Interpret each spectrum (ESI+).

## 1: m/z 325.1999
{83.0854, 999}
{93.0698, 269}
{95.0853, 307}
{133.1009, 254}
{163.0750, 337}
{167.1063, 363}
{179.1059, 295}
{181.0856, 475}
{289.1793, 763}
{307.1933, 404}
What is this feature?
Ion formula C18H29O5+; adduct and structure open. (p = 0.95). Eluted at 3.8 min.
Fragment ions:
- 289.1793: C18H25O3+ (2 H2O lost)
- 181.0856: C10H13O3+ (C8H16O2 lost)
- 179.1059: C11H15O2+ (C7H14O3 lost)
- 167.1063: C10H15O2+ (C8H14O3 lost)
- 163.0750: C10H11O2+ (C8H18O3 lost)
- 95.0853: C7H11+
- 93.0698: C7H9+
- 83.0854: C6H11+

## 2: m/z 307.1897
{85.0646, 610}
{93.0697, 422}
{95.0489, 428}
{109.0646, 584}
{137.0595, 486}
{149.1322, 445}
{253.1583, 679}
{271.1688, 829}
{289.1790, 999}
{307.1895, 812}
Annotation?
The ion is best explained as C18H27O4+. Eluted at 3.9 min.
Fragment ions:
- 307.1895: C18H27O4+ precursor
- 289.1790: C18H25O3+ (H2O lost)
- 271.1688: C18H23O2+ (2 H2O lost)
- 253.1583: C18H21O+ (3 H2O lost)
- 149.1322: C11H17+ (C7H10O4 lost)
- 137.0595: C8H9O2+ (C10H18O2 lost)
- 109.0646: C7H9O+ (C11H18O3 lost)
- 95.0489: C6H7O+
- 93.0697: C7H9+
- 85.0646: C5H9O+

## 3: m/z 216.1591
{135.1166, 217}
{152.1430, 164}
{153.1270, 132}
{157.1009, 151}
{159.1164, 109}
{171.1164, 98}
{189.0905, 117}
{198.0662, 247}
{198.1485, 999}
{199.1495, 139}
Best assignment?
Ion formula C11H22NO3+; adduct and structure open. (p = 1.00). Eluted at 3.8 min.
Fragment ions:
- 198.1485: C11H20NO2+ (H2O lost)
- 153.1270: C10H17O+ (CH5NO2 lost)
- 152.1430: C10H18N+ (CH2O2 + H2O lost)
- 135.1166: C10H15+ (CH7NO3 lost)

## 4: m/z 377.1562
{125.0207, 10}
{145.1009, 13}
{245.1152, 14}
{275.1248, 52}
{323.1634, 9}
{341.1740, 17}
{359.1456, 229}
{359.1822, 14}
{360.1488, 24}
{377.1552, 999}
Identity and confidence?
Ion C18H26NaO7+, likely [M+Na]+ of C18H26O7; structure open. (p = 0.96). Eluted at 3.9 min.
Fragment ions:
- 377.1552: C18H26NaO7+ precursor
- 359.1456: C18H24NaO6+ (H2O lost)
- 275.1248: C14H20NaO4+ (C4H6O3 lost)
- 245.1152: C13H18NaO3+ (C5H8O4 lost)
- 145.1009: C11H13+
- 125.0207: C4H6NaO3+

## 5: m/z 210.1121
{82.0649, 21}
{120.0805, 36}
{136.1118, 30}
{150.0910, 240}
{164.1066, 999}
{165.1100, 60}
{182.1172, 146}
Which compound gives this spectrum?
Ion formula C11H16NO3+; adduct and structure open. (p = 1.00). Eluted at 3.8 min.
Fragment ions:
- 182.1172: C10H16NO2+ (CO lost)
- 164.1066: C10H14NO+ (CH2O2 lost)
- 150.0910: C9H12NO+ (C2H4O2 lost)

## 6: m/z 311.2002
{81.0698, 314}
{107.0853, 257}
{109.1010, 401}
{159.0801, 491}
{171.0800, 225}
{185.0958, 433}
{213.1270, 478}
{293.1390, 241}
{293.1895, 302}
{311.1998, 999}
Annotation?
Tentative composition C21H27O2+. (p = 0.86). Eluted at 3.8 min.
Fragment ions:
- 311.1998: C21H27O2+ precursor
- 293.1895: C21H25O+ (H2O lost)
- 213.1270: C15H17O+ (C6H10O lost)
- 185.0958: C13H13O+ (C8H14O lost)
- 171.0800: C12H11O+ (C9H16O lost)
- 159.0801: C11H11O+ (C10H16O lost)
- 109.1010: C8H13+
- 107.0853: C8H11+
- 81.0698: C6H9+

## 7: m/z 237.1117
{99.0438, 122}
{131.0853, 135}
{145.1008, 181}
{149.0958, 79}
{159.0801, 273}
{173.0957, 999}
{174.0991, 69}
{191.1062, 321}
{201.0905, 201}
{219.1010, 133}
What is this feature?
Ion formula C13H17O4+; adduct and structure open. (p = 1.00). Eluted at 3.9 min.
Fragment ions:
- 219.1010: C13H15O3+ (H2O lost)
- 201.0905: C13H13O2+ (2 H2O lost)
- 191.1062: C12H15O2+ (CH2O2 lost)
- 173.0957: C12H13O+ (CH2O2 + H2O lost)
- 159.0801: C11H11O+ (C2H6O3 lost)
- 149.0958: C10H13O+ (C3H4O3 lost)
- 145.1008: C11H13+ (C2H4O4 lost)
- 131.0853: C10H11+ (C3H6O4 lost)
- 99.0438: C5H7O2+ (C8H10O2 lost)

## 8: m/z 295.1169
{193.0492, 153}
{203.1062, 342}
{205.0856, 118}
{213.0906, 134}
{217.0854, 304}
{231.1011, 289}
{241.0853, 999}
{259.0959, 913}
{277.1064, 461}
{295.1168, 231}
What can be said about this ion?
Ion formula C15H19O6+; adduct and structure open. (p = 1.00). Eluted at 3.7 min.
Fragment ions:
- 295.1168: C15H19O6+ precursor
- 277.1064: C15H17O5+ (H2O lost)
- 259.0959: C15H15O4+ (2 H2O lost)
- 241.0853: C15H13O3+ (3 H2O lost)
- 231.1011: C14H15O3+ (CH2O2 + H2O lost)
- 217.0854: C13H13O3+ (C2H6O3 lost)
- 213.0906: C14H13O2+ (CH6O4 lost)
- 205.0856: C12H13O3+ (C3H6O3 lost)
- 203.1062: C13H15O2+ (C2H4O4 lost)
- 193.0492: C10H9O4+ (C5H10O2 lost)

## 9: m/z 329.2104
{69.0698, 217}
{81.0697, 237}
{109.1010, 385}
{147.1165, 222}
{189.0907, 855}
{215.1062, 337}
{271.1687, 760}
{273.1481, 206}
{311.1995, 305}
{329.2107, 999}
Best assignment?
Ion formula C21H29O3+; adduct and structure open. Class: Prenol lipids. (p = 1.00). Eluted at 3.7 min.
Fragment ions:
- 329.2107: C21H29O3+ precursor
- 311.1995: C21H27O2+ (H2O lost)
- 273.1481: C17H21O3+ (C4H8 lost)
- 271.1687: C18H23O2+ (C3H6O lost)
- 215.1062: C14H15O2+ (C7H14O lost)
- 189.0907: C12H13O2+ (C9H16O lost)
- 109.1010: C8H13+
- 81.0697: C6H9+
- 69.0698: C5H9+

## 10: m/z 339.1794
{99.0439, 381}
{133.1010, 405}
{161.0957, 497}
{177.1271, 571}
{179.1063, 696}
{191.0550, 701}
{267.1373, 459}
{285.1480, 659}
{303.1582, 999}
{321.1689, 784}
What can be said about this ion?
Ion formula C18H27O6+; adduct and structure open. (p = 0.98). Eluted at 3.9 min.
Fragment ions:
- 321.1689: C18H25O5+ (H2O lost)
- 303.1582: C18H23O4+ (2 H2O lost)
- 285.1480: C18H21O3+ (3 H2O lost)
- 267.1373: C18H19O2+ (H8O4 lost)
- 191.0550: C7H11O6+ (C11H16 lost)
- 179.1063: C11H15O2+ (C7H12O4 lost)
- 177.1271: C12H17O+ (C6H10O5 lost)
- 161.0957: C11H13O+ (C7H14O5 lost)
- 99.0439: C5H7O2+

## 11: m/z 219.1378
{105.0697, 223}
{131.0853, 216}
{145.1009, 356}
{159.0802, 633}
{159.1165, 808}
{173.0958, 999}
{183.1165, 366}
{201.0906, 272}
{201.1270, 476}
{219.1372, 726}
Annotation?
Ion formula C14H19O2+; adduct and structure open. (p = 1.00). Eluted at 3.9 min.
Fragment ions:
- 219.1372: C14H19O2+ precursor
- 201.1270: C14H17O+ (H2O lost)
- 183.1165: C14H15+ (2 H2O lost)
- 173.0958: C12H13O+ (C2H6O lost)
- 159.1165: C12H15+ (C2H4O2 lost)
- 159.0802: C11H11O+ (C3H8O lost)
- 145.1009: C11H13+ (C3H6O2 lost)
- 131.0853: C10H11+ (C4H8O2 lost)
- 105.0697: C8H9+ (C6H10O2 lost)

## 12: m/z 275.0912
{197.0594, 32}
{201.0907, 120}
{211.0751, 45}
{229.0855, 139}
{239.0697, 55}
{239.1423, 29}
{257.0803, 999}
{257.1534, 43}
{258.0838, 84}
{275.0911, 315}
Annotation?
Ion formula C15H15O5+; adduct and structure open. Class: Benzopyrans. (p = 1.00). Eluted at 3.9 min.
Fragment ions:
- 275.0911: C15H15O5+ precursor
- 257.0803: C15H13O4+ (H2O lost)
- 239.0697: C15H11O3+ (2 H2O lost)
- 229.0855: C14H13O3+ (CH2O2 lost)
- 211.0751: C14H11O2+ (CH2O2 + H2O lost)
- 201.0907: C13H13O2+ (C2H2O3 lost)

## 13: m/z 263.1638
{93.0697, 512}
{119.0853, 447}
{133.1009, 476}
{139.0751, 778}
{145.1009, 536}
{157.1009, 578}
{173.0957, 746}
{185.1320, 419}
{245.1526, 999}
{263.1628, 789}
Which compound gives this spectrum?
Ion formula C16H23O3+; adduct and structure open. (p = 1.00). Eluted at 3.8 min.
Fragment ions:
- 263.1628: C16H23O3+ precursor
- 245.1526: C16H21O2+ (H2O lost)
- 185.1320: C14H17+ (C2H6O3 lost)
- 173.0957: C12H13O+ (C4H10O2 lost)
- 157.1009: C12H13+ (C4H10O3 lost)
- 145.1009: C11H13+ (C5H10O3 lost)
- 139.0751: C8H11O2+ (C8H12O lost)
- 119.0853: C9H11+ (C7H12O3 lost)
- 93.0697: C7H9+ (C9H14O3 lost)

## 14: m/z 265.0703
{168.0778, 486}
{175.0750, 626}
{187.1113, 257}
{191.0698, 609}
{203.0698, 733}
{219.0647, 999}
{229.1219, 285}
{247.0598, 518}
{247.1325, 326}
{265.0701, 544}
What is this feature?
Ion C13H13O6+, likely [M+H]+ of C13H12O6; structure open. (p = 0.81). Eluted at 3.7 min.
Fragment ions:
- 265.0701: C13H13O6+ precursor
- 247.0598: C13H11O5+ (H2O lost)
- 219.0647: C12H11O4+ (CH2O2 lost)
- 203.0698: C12H11O3+ (CH2O3 lost)
- 191.0698: C11H11O3+ (C2H2O3 lost)
- 175.0750: C11H11O2+ (C2H2O4 lost)

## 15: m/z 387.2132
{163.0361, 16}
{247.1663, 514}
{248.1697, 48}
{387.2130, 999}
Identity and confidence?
Ion C21H32NaO5+, likely [M+Na]+ of C21H32O5; structure open. (p = 0.98). Eluted at 3.9 min.
Chance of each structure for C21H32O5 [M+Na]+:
- 0.22 Talarolutin B, CC1CC(=O)C2=C(O1)OC1(C)CCC3C(C)(C)C(O)CC(O)C3(C)C1C2
- 0.11 Tricycloalternarene 6a, CC(CCC(O)C(C)(C)O)C1=CCC2(C)OC3=C(CC12)C(=O)CCC3O
- 0.11 Tricycloalternarene E, CC(CO)CCCC(C)C1=CCC2(C)OC3=C(CC12O)C(=O)C(O)CC3
- 0.08 Tricycloalternarene 6b, CC(CCC(O)C(C)(C)O)C1=CCC2(C)OC3=C(CC12)C(=O)C(O)CC3
- 0.48 not listed
Fragment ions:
- 387.2130: C21H32NaO5+ precursor
- 247.1663: C14H24NaO2+ (C7H8O3 lost)

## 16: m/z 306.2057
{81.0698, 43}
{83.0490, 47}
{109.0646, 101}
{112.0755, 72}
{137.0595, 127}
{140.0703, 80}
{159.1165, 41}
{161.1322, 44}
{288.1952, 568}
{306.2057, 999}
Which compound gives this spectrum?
Ion formula C18H28NO3+; adduct and structure open. (p = 1.00). Eluted at 3.8 min.
Fragment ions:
- 306.2057: C18H28NO3+ precursor
- 288.1952: C18H26NO2+ (H2O lost)
- 161.1322: C12H17+ (C6H11NO3 lost)
- 159.1165: C12H15+ (C6H13NO3 lost)
- 140.0703: C7H10NO2+ (C11H18O lost)
- 137.0595: C8H9O2+ (C10H19NO lost)
- 112.0755: C6H10NO+ (C12H18O2 lost)
- 109.0646: C7H9O+ (C11H19NO2 lost)
- 83.0490: C5H7O+
- 81.0698: C6H9+

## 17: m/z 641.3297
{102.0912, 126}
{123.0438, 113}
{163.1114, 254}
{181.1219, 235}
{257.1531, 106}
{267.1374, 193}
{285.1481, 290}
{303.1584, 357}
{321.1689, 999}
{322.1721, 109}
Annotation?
Ion formula C36H49O10+; adduct and structure open. (p = 0.93). Eluted at 3.9 min.
Fragment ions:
- 321.1689: C18H25O5+
- 303.1584: C18H23O4+
- 285.1481: C18H21O3+
- 267.1374: C18H19O2+
- 257.1531: C17H21O2+
- 181.1219: C11H17O2+
- 163.1114: C11H15O+
- 123.0438: C7H7O2+

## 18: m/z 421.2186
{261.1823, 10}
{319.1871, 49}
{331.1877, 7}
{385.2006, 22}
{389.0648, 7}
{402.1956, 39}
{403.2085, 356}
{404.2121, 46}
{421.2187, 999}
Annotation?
Ion C21H34NaO7+, likely [M+Na]+ of C21H34O7; structure open. (p = 0.97). Eluted at 3.7 min.
Fragment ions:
- 421.2187: C21H34NaO7+ precursor
- 403.2085: C21H32NaO6+ (H2O lost)
- 319.1871: C17H28NaO4+ (C4H6O3 lost)

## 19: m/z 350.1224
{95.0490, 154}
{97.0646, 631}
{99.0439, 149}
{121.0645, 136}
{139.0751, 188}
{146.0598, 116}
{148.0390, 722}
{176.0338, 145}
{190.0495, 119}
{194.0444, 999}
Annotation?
Ion C17H20NO7+, likely [M+H]+ of C17H19NO7; structure open. (p = 0.96). Eluted at 3.9 min.
Fragment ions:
- 194.0444: C9H8NO4+ (C8H12O3 lost)
- 190.0495: C10H8NO3+ (C7H12O4 lost)
- 176.0338: C9H6NO3+ (C8H14O4 lost)
- 148.0390: C8H6NO2+
- 146.0598: C9H8NO+
- 139.0751: C8H11O2+
- 121.0645: C8H9O+
- 99.0439: C5H7O2+
- 97.0646: C6H9O+
- 95.0490: C6H7O+

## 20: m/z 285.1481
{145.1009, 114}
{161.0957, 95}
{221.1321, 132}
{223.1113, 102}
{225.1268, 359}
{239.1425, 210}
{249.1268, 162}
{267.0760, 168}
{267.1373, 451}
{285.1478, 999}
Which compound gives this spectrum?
Ion formula C18H21O3+; adduct and structure open. (p = 1.00). Eluted at 3.9 min.
Fragment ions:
- 285.1478: C18H21O3+ precursor
- 267.1373: C18H19O2+ (H2O lost)
- 249.1268: C18H17O+ (2 H2O lost)
- 239.1425: C17H19O+ (CH2O2 lost)
- 225.1268: C16H17O+ (C2H4O2 lost)
- 223.1113: C16H15O+ (C2H6O2 lost)
- 221.1321: C17H17+ (CH2O2 + H2O lost)
- 161.0957: C11H13O+ (C7H8O2 lost)
- 145.1009: C11H13+ (C7H8O3 lost)

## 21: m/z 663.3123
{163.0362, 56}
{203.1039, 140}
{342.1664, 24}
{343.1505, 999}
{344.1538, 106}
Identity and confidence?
Ion formula C36H48NaO10+; adduct and structure open. (p = 0.92). Eluted at 3.9 min.
Fragment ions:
- 343.1505: C18H24NaO5+
- 203.1039: C11H16NaO2+
- 163.0362: C7H8NaO3+

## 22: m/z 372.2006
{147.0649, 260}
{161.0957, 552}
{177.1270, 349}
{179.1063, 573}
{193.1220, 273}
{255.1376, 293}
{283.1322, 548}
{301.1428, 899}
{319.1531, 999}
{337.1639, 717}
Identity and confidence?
Ion C18H30NO7+, likely [M+NH4]+ of C18H26O7; structure open. (p = 0.99). Eluted at 3.7 min.
Fragment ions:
- 337.1639: C18H25O6+ (H2O + NH3 lost)
- 319.1531: C18H23O5+ (2 H2O + NH3 lost)
- 301.1428: C18H21O4+ (H9NO3 lost)
- 283.1322: C18H19O3+ (H11NO4 lost)
- 255.1376: C17H19O2+ (CH11NO5 lost)
- 193.1220: C12H17O2+ (C6H13NO5 lost)
- 179.1063: C11H15O2+ (C7H15NO5 lost)
- 177.1270: C12H17O+ (C6H13NO6 lost)
- 161.0957: C11H13O+
- 147.0649: C6H11O4+

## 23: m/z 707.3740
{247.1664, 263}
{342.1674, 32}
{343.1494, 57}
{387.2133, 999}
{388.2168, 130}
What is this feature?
Unassigned. Eluted at 3.9 min.

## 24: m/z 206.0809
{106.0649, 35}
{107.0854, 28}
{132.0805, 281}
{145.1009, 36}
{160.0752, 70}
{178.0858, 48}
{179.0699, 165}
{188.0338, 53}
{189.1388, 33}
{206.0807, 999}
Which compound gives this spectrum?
Ion formula C11H12NO3+; adduct and structure open. (p = 0.98). Eluted at 3.8 min.
Fragment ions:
- 206.0807: C11H12NO3+ precursor
- 179.0699: C10H11O3+ (HCN lost)
- 178.0858: C10H12NO2+ (CO lost)
- 160.0752: C10H10NO+ (CH2O2 lost)
- 132.0805: C9H10N+ (C2H2O3 lost)
- 107.0854: C8H11+ (C3HNO3 lost)
- 106.0649: C7H8N+ (C4H4O3 lost)

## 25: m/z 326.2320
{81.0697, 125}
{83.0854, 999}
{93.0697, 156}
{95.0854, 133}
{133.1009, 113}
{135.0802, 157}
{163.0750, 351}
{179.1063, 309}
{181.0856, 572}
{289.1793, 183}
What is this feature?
Ion formula C18H32NO4+; adduct and structure open. (p = 0.98). Eluted at 3.8 min.
Fragment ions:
- 181.0856: C10H13O3+ (C8H19NO lost)
- 179.1063: C11H15O2+ (C7H17NO2 lost)
- 163.0750: C10H11O2+ (C8H21NO2 lost)
- 135.0802: C9H11O+ (C9H21NO3 lost)
- 95.0854: C7H11+
- 93.0697: C7H9+
- 83.0854: C6H11+
- 81.0697: C6H9+

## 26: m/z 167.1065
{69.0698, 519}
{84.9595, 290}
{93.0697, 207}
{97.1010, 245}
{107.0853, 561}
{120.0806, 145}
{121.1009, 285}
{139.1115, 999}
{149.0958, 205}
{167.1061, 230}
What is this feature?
Precursor ion composition C10H15O2+; no structure assigned. Eluted at 3.8 min.
Fragment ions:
- 167.1061: C10H15O2+ precursor
- 149.0958: C10H13O+ (H2O lost)
- 139.1115: C9H15O+ (CO lost)
- 107.0853: C8H11+ (C2H4O2 lost)
- 97.1010: C7H13+ (C3H2O2 lost)
- 93.0697: C7H9+ (C3H6O2 lost)
- 69.0698: C5H9+ (C5H6O2 lost)

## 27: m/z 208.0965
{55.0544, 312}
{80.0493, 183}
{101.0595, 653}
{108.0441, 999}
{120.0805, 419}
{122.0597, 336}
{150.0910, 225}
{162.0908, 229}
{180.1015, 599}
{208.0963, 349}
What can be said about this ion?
Ion formula C11H14NO3+; adduct and structure open. (p = 0.99). Eluted at 3.7 min.
Chance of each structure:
- 0.06 5-[2-formyl-5-(hydroxymethyl)pyrrol-1-yl]pentanoic acid, O=Cc1ccc(CO)n1CCCCC(=O)O as [M+H-H2O]+ (in silico)
- 0.06 CC(C)C1C(=O)OCc2ccc(C=O)n21 as [M+H]+
- 0.03 CC(CC(=O)O)Cn1c(C=O)ccc1CO as [M+H-H2O]+ (in silico)
- 0.85 not listed
Fragment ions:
- 208.0963: C11H14NO3+ precursor
- 180.1015: C10H14NO2+ (CO lost)
- 162.0908: C10H12NO+ (CH2O2 lost)
- 150.0910: C9H12NO+ (C2H2O2 lost)
- 122.0597: C7H8NO+ (C4H6O2 lost)
- 120.0805: C8H10N+ (C3H4O3 lost)
- 108.0441: C6H6NO+ (C5H8O2 lost)
- 101.0595: C5H9O2+ (C6H5NO lost)
- 80.0493: C5H6N+ (C6H8O3 lost)
- 55.0544: C4H7+ (C7H7NO3 lost)

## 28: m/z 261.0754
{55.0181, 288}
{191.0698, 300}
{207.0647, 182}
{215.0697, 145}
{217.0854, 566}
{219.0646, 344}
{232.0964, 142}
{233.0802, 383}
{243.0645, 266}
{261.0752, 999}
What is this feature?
Ion C14H13O5+, likely [M+H]+ of C14H12O5; structure open. (p = 0.82). Eluted at 3.7 min.
Chance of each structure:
- 0.17 1-deoxyrubralactone, COc1cc(O)c2c(=O)oc3c(c2c1)C(C)CC3=O as [M+H]+
- 0.07 Alternarienonic acid, COc1cc(O)c(C(=O)O)c(C2=C(C)CC(O)C2=O)c1 as [M+H-H2O]+
- 0.76 not listed
Fragment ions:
- 261.0752: C14H13O5+ precursor
- 243.0645: C14H11O4+ (H2O lost)
- 233.0802: C13H13O4+ (CO lost)
- 219.0646: C12H11O4+ (C2H2O lost)
- 217.0854: C13H13O3+ (CO2 lost)
- 215.0697: C13H11O3+ (CH2O2 lost)
- 207.0647: C11H11O4+ (C3H2O lost)
- 191.0698: C11H11O3+ (C3H2O2 lost)
- 55.0181: C3H3O+

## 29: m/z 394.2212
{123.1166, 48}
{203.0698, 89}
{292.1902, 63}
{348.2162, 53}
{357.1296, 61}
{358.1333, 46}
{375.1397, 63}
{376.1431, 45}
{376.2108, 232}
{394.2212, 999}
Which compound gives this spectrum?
Ion C21H32NO6+, likely [M+H]+ of C21H31NO6; structure open. (p = 0.85). Eluted at 3.7 min.
Fragment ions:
- 394.2212: C21H32NO6+ precursor
- 376.2108: C21H30NO5+ (H2O lost)
- 348.2162: C20H30NO4+ (CH2O2 lost)
- 292.1902: C17H26NO3+ (C4H6O3 lost)
- 203.0698: C12H11O3+ (C9H21NO3 lost)
- 123.1166: C9H15+

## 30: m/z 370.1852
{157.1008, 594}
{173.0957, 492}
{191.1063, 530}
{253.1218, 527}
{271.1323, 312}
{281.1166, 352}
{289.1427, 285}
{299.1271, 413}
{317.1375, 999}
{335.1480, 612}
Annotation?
Ion formula C18H28NO7+; adduct and structure open. (p = 0.95). Eluted at 3.7 min.
Fragment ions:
- 335.1480: C18H23O6+ (H2O + NH3 lost)
- 317.1375: C18H21O5+ (2 H2O + NH3 lost)
- 299.1271: C18H19O4+ (H9NO3 lost)
- 289.1427: C17H21O4+ (CH7NO3 lost)
- 281.1166: C18H17O3+ (H11NO4 lost)
- 271.1323: C17H19O3+ (CH9NO4 lost)
- 253.1218: C17H17O2+ (CH11NO5 lost)
- 191.1063: C12H15O2+ (C6H13NO5 lost)
- 173.0957: C12H13O+ (C6H15NO6 lost)
- 157.1008: C12H13+

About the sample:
Sample origin: Alternaria
Acquired on: Q Exactive
Material: fungal culture extract
Extract: ethyl acetate
Time: 3 weeks
Method: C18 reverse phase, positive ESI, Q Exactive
Project: Chemical and Genetic Fungal Diversity
